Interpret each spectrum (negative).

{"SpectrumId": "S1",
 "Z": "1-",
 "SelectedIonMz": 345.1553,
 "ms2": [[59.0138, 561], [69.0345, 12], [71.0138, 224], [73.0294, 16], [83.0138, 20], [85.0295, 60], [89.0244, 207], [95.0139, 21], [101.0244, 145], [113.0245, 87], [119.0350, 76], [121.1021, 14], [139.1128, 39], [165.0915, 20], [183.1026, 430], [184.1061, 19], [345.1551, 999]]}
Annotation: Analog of 2-[4-(3-hydroxybutyl)phenoxy]-6-(hydroxymethyl)oxane-3,4,5-triol (CC(O)CCc1ccc(OC2OC(CO)C(O)C(O)C2O)cc1); mass difference +18.0106, +H2O. Ion formula C16H25O8-. Most simply water added: a hydrated form, or a less dehydrated ion of the same compound, position undetermined. The scaffold is a hypothesis. Energy setting: 27.5.
Peaks:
- 59.0138 C2H3O2-
- 71.0138 C3H3O2-
- 73.0294 C3H5O2-
- 83.0138 C4H3O2-
- 85.0295 C4H5O2-
- 89.0244 C3H5O3-
- 95.0139 C5H3O2-
- 101.0244 C4H5O3-
- 113.0245 C5H5O3-
- 119.0350 C4H7O4-
- 165.0915 C10H13O2-
- 183.1026 C10H15O3-
- 345.1551 precursor

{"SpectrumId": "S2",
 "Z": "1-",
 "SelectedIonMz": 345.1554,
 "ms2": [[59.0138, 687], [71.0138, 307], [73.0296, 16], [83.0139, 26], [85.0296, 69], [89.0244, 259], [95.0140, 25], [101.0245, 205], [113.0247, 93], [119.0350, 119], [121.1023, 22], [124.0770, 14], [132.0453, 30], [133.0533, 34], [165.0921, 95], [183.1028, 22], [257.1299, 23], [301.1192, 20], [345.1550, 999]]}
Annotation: Composition C16H25O8-; not identified further. Estimated probability 1.00. Energy setting: 27.5.
Peaks:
- 59.0138 C2H3O2-
- 71.0138 C3H3O2-
- 85.0296 C4H5O2-
- 89.0244 C3H5O3-
- 101.0245 C4H5O3-
- 113.0247 C5H5O3-
- 119.0350 C4H7O4-
- 165.0921 C10H13O2-
- 345.1550 precursor

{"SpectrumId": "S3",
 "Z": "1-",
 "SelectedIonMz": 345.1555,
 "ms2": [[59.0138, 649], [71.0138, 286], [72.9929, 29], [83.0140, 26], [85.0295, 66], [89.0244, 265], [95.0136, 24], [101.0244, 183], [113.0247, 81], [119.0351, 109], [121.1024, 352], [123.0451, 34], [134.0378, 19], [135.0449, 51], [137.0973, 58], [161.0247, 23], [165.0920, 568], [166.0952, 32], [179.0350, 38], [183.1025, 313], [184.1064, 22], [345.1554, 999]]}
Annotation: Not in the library, but it fragments like Hydroxytyrosol 1-O-glucoside (OCC1OC(OCCc2ccc(O)c(O)c2)C(O)C(O)C1O) offset by +30.0470 = +C2H6. Likely C16H26O8, observed as [M-H]-. The formula is firmer than the structure. Energy setting: 27.5.
Peaks:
- 59.0138 C2H3O2-
- 71.0138 C3H3O2-
- 72.9929 C2HO3-
- 83.0140 C4H3O2-
- 85.0295 C4H5O2-
- 89.0244 C3H5O3-
- 95.0136 C5H3O2-
- 101.0244 C4H5O3-
- 113.0247 C5H5O3-
- 119.0351 C4H7O4-
- 123.0451 C7H7O2-
- 135.0449 C8H7O2-
- 165.0920 C10H13O2-
- 183.1025 C10H15O3-
- 345.1554 precursor

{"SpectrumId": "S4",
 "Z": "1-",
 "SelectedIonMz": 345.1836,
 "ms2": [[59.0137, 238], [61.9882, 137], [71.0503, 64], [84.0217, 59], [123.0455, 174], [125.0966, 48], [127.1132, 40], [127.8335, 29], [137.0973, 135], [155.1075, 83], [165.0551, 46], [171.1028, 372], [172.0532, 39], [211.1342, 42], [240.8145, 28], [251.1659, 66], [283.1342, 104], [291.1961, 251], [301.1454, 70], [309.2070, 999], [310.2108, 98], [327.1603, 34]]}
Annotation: Composition C18H30ClO4-; not identified further. Estimated probability 0.99. Energy setting: 27.5.
Peaks:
- 59.0137 C2H3O2-
- 71.0503 C4H7O-
- 123.0455 C7H7O2-
- 125.0966 C8H13O-
- 127.1132 C8H15O-
- 137.0973 C9H13O-
- 155.1075 C9H15O2-
- 165.0551 C9H9O3-
- 171.1028 C9H15O3-
- 211.1342 C12H19O3-
- 251.1659 C15H23O3- loss of C3H7ClO
- 309.2070 C18H29O4- loss of HCl

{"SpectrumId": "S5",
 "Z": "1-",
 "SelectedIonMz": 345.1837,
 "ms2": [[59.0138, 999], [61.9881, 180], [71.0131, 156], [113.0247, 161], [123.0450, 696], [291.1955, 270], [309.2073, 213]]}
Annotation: Composition C18H30ClO4-; not identified further. Estimated probability 0.99. Energy setting: 27.5.
Peaks:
- 59.0138 C2H3O2-
- 71.0131 C3H3O2-
- 113.0247 C5H5O3-
- 123.0450 C7H7O2-
- 309.2073 C18H29O4- loss of HCl

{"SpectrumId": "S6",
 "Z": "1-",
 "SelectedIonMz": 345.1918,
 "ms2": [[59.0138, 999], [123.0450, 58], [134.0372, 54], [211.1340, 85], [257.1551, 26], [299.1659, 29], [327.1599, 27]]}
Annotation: Composition C17H29O7-; not identified further. Estimated probability 0.99. Energy setting: 27.5.
Peaks:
- 59.0138 C2H3O2-
- 123.0450 C7H7O2-
- 211.1340 C12H19O3-

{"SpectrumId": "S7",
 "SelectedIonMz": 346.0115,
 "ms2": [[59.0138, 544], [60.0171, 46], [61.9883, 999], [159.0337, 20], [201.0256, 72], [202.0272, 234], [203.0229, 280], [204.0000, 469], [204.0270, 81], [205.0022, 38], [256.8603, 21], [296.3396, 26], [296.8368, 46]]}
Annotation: Not annotated. Energy setting: 27.5.

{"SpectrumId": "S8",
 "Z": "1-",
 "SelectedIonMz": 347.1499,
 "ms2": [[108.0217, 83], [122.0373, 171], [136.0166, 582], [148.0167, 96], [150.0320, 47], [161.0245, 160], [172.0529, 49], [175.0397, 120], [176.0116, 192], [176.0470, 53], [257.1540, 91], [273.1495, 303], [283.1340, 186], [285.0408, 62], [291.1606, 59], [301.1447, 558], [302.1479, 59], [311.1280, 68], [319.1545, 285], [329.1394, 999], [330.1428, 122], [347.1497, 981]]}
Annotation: Composition C19H23O6-; not identified further. Estimated probability 1.00. Energy setting: 27.5.
Peaks:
- 122.0373 C7H6O2-•
- 136.0166 C7H4O3-•
- 161.0245 C9H5O3-
- 175.0397 C10H7O3-
- 273.1495 C17H21O3- loss of C2H2O3
- 283.1340 C18H19O3- loss of CH2O2 + H2O
- 291.1606 C17H23O4- loss of C2O2
- 301.1447 C18H21O4- loss of CH2O2
- 329.1394 C19H21O5- loss of H2O
- 347.1497 precursor

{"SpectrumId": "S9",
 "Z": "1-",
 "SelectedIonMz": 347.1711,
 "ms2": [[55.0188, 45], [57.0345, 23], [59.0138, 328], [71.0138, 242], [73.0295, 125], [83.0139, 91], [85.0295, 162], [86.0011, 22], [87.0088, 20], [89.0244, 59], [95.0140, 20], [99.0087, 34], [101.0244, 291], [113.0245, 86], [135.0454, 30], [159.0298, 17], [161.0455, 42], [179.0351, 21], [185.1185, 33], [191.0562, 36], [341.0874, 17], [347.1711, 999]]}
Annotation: C16H27O8-; most likely C16H28O8 as [M-H]-. No structure assigned. Estimated probability 0.95. Energy setting: 27.5.
Peaks:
- 55.0188 C3H3O-
- 57.0345 C3H5O-
- 59.0138 C2H3O2-
- 71.0138 C3H3O2-
- 73.0295 C3H5O2-
- 83.0139 C4H3O2-
- 85.0295 C4H5O2-
- 87.0088 C3H3O3-
- 89.0244 C3H5O3-
- 95.0140 C5H3O2-
- 99.0087 C4H3O3-
- 101.0244 C4H5O3-
- 113.0245 C5H5O3-
- 135.0454 C8H7O2-
- 159.0298 C6H7O5-
- 161.0455 C6H9O5-
- 179.0351 C9H7O4-
- 185.1185 C10H17O3-
- 191.0562 C7H11O6-
- 347.1711 precursor

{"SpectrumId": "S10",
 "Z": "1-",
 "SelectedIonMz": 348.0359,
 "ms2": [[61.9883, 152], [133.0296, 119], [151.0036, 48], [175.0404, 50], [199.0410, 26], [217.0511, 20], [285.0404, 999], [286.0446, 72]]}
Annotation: Level 4: C15H10NO9-. Energy setting: 27.5.
Peaks:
- 133.0296 C8H5O2-
- 175.0404 C10H7O3-

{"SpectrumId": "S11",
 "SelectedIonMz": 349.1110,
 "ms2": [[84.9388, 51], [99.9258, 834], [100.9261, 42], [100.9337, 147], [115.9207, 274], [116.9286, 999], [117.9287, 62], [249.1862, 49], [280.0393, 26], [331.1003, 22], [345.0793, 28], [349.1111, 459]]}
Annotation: Unassigned. Energy setting: 27.5.

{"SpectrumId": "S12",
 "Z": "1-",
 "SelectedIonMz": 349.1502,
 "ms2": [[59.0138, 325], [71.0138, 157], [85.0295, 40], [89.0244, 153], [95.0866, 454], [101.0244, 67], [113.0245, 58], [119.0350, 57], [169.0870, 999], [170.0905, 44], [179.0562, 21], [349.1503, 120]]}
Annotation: Composition C15H25O9-; not identified further. Estimated probability 1.00. Energy setting: 27.5.
Peaks:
- 59.0138 C2H3O2-
- 71.0138 C3H3O2-
- 85.0295 C4H5O2-
- 89.0244 C3H5O3-
- 95.0866 C7H11-
- 101.0244 C4H5O3-
- 113.0245 C5H5O3-
- 119.0350 C4H7O4-
- 169.0870 C9H13O3-
- 349.1503 precursor

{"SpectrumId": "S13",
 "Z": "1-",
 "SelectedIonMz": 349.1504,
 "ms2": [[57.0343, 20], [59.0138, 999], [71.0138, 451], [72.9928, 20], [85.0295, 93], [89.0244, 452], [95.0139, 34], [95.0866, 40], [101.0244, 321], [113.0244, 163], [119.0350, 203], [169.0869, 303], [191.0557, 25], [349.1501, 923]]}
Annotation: Composition C15H25O9-; not identified further. Estimated probability 1.00. Energy setting: 27.5.
Peaks:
- 59.0138 C2H3O2-
- 71.0138 C3H3O2-
- 85.0295 C4H5O2-
- 89.0244 C3H5O3-
- 95.0866 C7H11-
- 101.0244 C4H5O3-
- 113.0244 C5H5O3-
- 119.0350 C4H7O4-
- 169.0869 C9H13O3-
- 349.1501 precursor

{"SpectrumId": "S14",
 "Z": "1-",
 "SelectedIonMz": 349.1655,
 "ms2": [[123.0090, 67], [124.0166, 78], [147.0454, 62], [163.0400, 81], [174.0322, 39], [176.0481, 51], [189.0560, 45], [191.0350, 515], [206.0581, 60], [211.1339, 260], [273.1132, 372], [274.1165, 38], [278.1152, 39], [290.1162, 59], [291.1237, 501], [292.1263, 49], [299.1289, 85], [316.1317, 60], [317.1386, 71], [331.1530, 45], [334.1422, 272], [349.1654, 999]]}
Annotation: C19H25O6-; most likely C19H26O6 as [M-H]-. No structure assigned. Estimated probability 0.99. Energy setting: 27.5.
Peaks:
- 124.0166 C6H4O3-•
- 147.0454 C9H7O2-
- 163.0400 C9H7O3-
- 189.0560 C11H9O3-
- 191.0350 C10H7O4-
- 206.0581 C11H10O4-•
- 211.1339 C12H19O3-
- 273.1132 C16H17O4- loss of C3H8O2
- 290.1162 C16H18O5-•
- 291.1237 C16H19O5- loss of C3H6O
- 299.1289 C18H19O4- loss of CH6O2
- 316.1317 C18H20O5-•
- 334.1422 C18H22O6-•
- 349.1654 precursor

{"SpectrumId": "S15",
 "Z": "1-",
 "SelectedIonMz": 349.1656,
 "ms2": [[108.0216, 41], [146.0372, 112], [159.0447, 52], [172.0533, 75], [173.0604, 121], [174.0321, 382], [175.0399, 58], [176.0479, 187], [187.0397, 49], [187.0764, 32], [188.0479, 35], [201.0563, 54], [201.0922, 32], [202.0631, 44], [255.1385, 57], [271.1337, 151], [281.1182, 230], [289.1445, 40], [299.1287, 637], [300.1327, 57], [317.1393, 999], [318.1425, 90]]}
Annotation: C19H25O6-; most likely C19H26O6 as [M-H]-. No structure assigned. Estimated probability 0.98. Energy setting: 27.5.
Peaks:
- 146.0372 C9H6O2-•
- 159.0447 C10H7O2-
- 173.0604 C11H9O2-
- 174.0321 C10H6O3-•
- 175.0399 C10H7O3-
- 176.0479 C10H8O3-•
- 187.0397 C11H7O3-
- 201.0563 C12H9O3-
- 271.1337 C17H19O3- loss of C2H6O3
- 281.1182 C18H17O3- loss of CH8O3
- 289.1445 C17H21O4- loss of C2H4O2
- 299.1287 C18H19O4- loss of CH6O2
- 317.1393 C18H21O5- loss of CH4O

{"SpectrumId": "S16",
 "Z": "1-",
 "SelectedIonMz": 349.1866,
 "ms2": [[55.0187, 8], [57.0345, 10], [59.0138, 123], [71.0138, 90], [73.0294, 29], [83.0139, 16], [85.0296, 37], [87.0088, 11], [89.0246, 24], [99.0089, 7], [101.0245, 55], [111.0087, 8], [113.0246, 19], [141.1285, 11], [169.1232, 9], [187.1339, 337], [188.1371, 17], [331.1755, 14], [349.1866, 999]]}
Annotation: C16H29O8-; most likely C16H30O8 as [M-H]-. No structure assigned. Likely class: Fatty Acyls. Estimated probability 0.98. Energy setting: 27.5.
Peaks:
- 59.0138 C2H3O2-
- 71.0138 C3H3O2-
- 73.0294 C3H5O2-
- 83.0139 C4H3O2-
- 85.0296 C4H5O2-
- 89.0246 C3H5O3-
- 101.0245 C4H5O3-
- 113.0246 C5H5O3-
- 187.1339 C10H19O3-
- 349.1866 precursor
Possible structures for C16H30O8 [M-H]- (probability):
- CCCCCCCCC(OC1OC(CO)C(O)C(O)C1O)C(=O)O (in silico) (0.16)
- not listed (0.84)

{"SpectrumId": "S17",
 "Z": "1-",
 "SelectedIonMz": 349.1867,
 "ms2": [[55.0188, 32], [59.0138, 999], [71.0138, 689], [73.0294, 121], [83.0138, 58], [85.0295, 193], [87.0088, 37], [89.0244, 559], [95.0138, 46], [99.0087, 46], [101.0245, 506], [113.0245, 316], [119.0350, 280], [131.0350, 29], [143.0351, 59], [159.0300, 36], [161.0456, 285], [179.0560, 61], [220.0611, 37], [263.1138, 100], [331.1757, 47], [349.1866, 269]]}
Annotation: Level 3: related to the [M-H]- ion of 2-(6-hydroxy-2,6-dimethylocta-2,7-dienoxy)-6-(hydroxymethyl)oxane-3,4,5-triol, C=CC(C)(O)CCC=C(C)COC1OC(CO)C(O)C(O)C1O, with +H2O (+18.0106 Da). That gives C16H29O8-. Likely change: water added: a hydrated form, or a less dehydrated ion of the same compound. Energy setting: 27.5.
Peaks:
- 55.0188 C3H3O-
- 59.0138 C2H3O2-
- 71.0138 C3H3O2-
- 73.0294 C3H5O2-
- 83.0138 C4H3O2-
- 85.0295 C4H5O2-
- 87.0088 C3H3O3-
- 89.0244 C3H5O3-
- 95.0138 C5H3O2-
- 99.0087 C4H3O3-
- 101.0245 C4H5O3-
- 113.0245 C5H5O3-
- 119.0350 C4H7O4-
- 131.0350 C5H7O4-
- 143.0351 C6H7O4-
- 159.0300 C6H7O5-
- 161.0456 C6H9O5-
- 179.0560 C6H11O6-
- 349.1866 precursor

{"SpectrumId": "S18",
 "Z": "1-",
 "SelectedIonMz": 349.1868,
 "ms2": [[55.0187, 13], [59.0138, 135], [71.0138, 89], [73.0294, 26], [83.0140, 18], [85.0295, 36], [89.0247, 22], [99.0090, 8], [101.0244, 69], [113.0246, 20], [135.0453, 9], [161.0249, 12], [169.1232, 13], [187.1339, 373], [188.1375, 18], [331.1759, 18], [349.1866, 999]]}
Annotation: C16H29O8-; most likely C16H30O8 as [M-H]-. No structure assigned. Likely class: Fatty Acyls. Estimated probability 0.98. Energy setting: 27.5.
Peaks:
- 59.0138 C2H3O2-
- 71.0138 C3H3O2-
- 73.0294 C3H5O2-
- 83.0140 C4H3O2-
- 85.0295 C4H5O2-
- 89.0247 C3H5O3-
- 101.0244 C4H5O3-
- 113.0246 C5H5O3-
- 187.1339 C10H19O3-
- 331.1759 C16H27O7- loss of H2O
- 349.1866 precursor
Possible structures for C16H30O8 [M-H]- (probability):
- CCCCCCCCC(OC1OC(CO)C(O)C(O)C1O)C(=O)O (in silico) (0.16)
- not listed (0.84)

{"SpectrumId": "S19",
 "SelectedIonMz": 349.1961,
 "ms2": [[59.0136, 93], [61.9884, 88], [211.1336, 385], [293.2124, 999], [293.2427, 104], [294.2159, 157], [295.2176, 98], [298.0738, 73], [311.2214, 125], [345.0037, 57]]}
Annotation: Not annotated. Energy setting: 27.5.

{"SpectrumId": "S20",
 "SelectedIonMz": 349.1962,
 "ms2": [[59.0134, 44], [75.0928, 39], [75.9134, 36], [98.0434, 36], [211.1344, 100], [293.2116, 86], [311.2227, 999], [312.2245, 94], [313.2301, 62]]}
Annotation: No annotation. Energy setting: 27.5.

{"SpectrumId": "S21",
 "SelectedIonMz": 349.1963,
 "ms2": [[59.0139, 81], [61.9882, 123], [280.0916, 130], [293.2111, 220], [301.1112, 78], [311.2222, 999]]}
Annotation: Unassigned. Energy setting: 27.5.

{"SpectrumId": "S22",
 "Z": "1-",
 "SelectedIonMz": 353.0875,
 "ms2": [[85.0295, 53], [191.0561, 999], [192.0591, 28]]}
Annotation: Putatively Chlorogenic Acid (C16H18O9, [M-H]-): O=C(C=Cc1ccc(O)c(O)c1)OC1CC(O)(C(=O)O)CC(O)C1O Could also be 1-Caffeoylquinic acid (O=C(C=Cc1ccc(O)c(O)c1)OC1(C(=O)O)CC(O)C(O)C(O)C1). Class: Organic oxygen compounds > Organooxygen compounds. Energy setting: 27.5.
Peaks:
- 85.0295 C4H5O2-
- 191.0561 C7H11O6-

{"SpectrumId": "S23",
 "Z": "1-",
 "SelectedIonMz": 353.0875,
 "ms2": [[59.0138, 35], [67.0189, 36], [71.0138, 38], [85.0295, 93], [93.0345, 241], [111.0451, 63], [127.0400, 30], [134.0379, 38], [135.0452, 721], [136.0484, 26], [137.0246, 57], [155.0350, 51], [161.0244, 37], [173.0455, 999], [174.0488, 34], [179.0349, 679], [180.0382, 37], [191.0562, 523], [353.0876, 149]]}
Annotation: [M-H]-, C16H18O9, O=C(C=Cc1ccc(O)c(O)c1)OC1C(O)CC(O)(C(=O)O)CC1O, Cryptochlorogenic acid [level 2] Isomers are not excluded. Class: Organic oxygen compounds / Organooxygen compounds. Energy setting: 27.5.
Peaks:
- 59.0138 C2H3O2- acetate or sugar cross-ring ion
- 67.0189 C4H3O-
- 71.0138 C3H3O2-
- 85.0295 C4H5O2-
- 93.0345 C6H5O-
- 111.0451 C6H7O2-
- 127.0400 C6H7O3-
- 135.0452 C8H7O2- (piece *C=Cc1ccc(O)c(O)c1)
- 137.0246 C7H5O3-
- 155.0350 C7H7O4-
- 161.0244 C9H5O3- (piece *C(=O)C=Cc1ccc(O)c(O)c1)
- 173.0455 C7H9O5- (piece *C1C(O)CC(O)(C(=O)O)CC1O)
- 179.0349 C9H7O4- caffeate
- 191.0562 C7H11O6- quinate
- 353.0876 precursor

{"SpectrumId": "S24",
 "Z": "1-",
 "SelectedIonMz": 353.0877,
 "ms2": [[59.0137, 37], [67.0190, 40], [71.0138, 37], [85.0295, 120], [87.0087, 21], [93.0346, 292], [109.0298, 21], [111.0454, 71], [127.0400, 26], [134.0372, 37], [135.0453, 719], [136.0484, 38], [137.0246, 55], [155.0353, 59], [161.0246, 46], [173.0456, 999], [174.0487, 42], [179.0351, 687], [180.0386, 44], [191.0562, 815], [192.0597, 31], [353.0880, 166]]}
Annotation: Cryptochlorogenic acid, C16H18O9, [M-H]-, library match (level 2). SMILES O=C(C=Cc1ccc(O)c(O)c1)OC1C(O)CC(O)(C(=O)O)CC1O. (Organooxygen compounds). Energy setting: 27.5.
Peaks:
- 59.0137 C2H3O2- acetate or sugar cross-ring ion
- 67.0190 C4H3O-
- 71.0138 C3H3O2-
- 85.0295 C4H5O2-
- 87.0087 C3H3O3-
- 93.0346 C6H5O-
- 109.0298 C6H5O2- (piece *c1ccc(O)c(O)c1)
- 111.0454 C6H7O2-
- 127.0400 C6H7O3-
- 135.0453 C8H7O2- (piece *C=Cc1ccc(O)c(O)c1)
- 137.0246 C7H5O3-
- 155.0353 C7H7O4-
- 161.0246 C9H5O3- (piece *C(=O)C=Cc1ccc(O)c(O)c1)
- 173.0456 C7H9O5- (piece *C1C(O)CC(O)(C(=O)O)CC1O)
- 179.0351 C9H7O4- caffeate
- 191.0562 C7H11O6- quinate
- 353.0880 precursor

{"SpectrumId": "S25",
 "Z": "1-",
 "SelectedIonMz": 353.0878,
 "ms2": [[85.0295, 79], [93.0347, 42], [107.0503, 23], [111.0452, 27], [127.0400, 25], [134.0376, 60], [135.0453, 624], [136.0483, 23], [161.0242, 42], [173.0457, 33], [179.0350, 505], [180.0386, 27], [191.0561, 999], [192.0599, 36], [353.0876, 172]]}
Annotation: [M-H]- of Chlorogenic Acid (C16H18O9); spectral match. O=C(C=Cc1ccc(O)c(O)c1)OC1CC(O)(C(=O)O)CC(O)C1O Stereochemistry is not determined. Belongs to Organic oxygen compounds > Organooxygen compounds. Energy setting: 27.5.
Peaks:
- 85.0295 C4H5O2-
- 93.0347 C6H5O-
- 107.0503 C7H7O-
- 111.0452 C6H7O2-
- 127.0400 C6H7O3-
- 135.0453 C8H7O2- (piece *C=Cc1ccc(O)c(O)c1)
- 161.0242 C9H5O3- (piece *C(=O)C=Cc1ccc(O)c(O)c1)
- 173.0457 C7H9O5- (piece *C1CC(O)(C(=O)O)CC(O)C1O)
- 179.0350 C9H7O4- caffeate
- 191.0561 C7H11O6- quinate
- 353.0876 precursor
